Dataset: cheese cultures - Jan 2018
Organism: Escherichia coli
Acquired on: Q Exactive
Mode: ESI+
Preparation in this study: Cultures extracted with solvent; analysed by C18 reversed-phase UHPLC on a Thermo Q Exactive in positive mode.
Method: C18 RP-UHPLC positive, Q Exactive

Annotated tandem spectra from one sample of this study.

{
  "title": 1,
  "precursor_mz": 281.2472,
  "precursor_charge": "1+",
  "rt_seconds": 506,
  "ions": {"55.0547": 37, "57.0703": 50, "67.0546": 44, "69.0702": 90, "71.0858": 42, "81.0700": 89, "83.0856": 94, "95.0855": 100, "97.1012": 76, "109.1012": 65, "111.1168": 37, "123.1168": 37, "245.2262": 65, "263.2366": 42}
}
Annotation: The ion is C18H33O2+. Likely class: Fatty Acyls.
Assigned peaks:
m/z 263.2366 C18H31O+
m/z 245.2262 C18H29+
m/z 123.1168 C9H15+
m/z 111.1168 C8H15+
m/z 109.1012 C8H13+
m/z 97.1012 C7H13+
m/z 95.0855 C7H11+
m/z 83.0856 C6H11+
m/z 81.0700 C6H9+
m/z 71.0858 C5H11+
m/z 69.0702 C5H9+
m/z 67.0546 C5H7+
m/z 57.0703 C4H9+
m/z 55.0547 C4H7+

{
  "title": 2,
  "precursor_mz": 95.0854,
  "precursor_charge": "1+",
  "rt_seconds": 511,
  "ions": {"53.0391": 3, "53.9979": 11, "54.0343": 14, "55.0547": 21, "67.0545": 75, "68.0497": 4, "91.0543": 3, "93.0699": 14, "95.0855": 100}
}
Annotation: The ion is C7H11+. May be an in-source fragment.
Assigned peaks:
m/z 95.0855 C7H11+ (precursor)
m/z 67.0545 C5H7+
m/z 55.0547 C4H7+
m/z 53.0391 C4H5+

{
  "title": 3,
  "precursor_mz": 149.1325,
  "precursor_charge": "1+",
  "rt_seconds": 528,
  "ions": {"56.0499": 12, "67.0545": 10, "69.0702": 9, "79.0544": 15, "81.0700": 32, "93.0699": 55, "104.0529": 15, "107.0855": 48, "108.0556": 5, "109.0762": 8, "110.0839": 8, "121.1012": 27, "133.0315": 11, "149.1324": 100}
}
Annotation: The ion is C11H17+.
Assigned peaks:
m/z 149.1324 C11H17+ (precursor)
m/z 121.1012 C9H13+
m/z 107.0855 C8H11+
m/z 93.0699 C7H9+
m/z 81.0700 C6H9+
m/z 79.0544 C6H7+
m/z 69.0702 C5H9+
m/z 67.0545 C5H7+
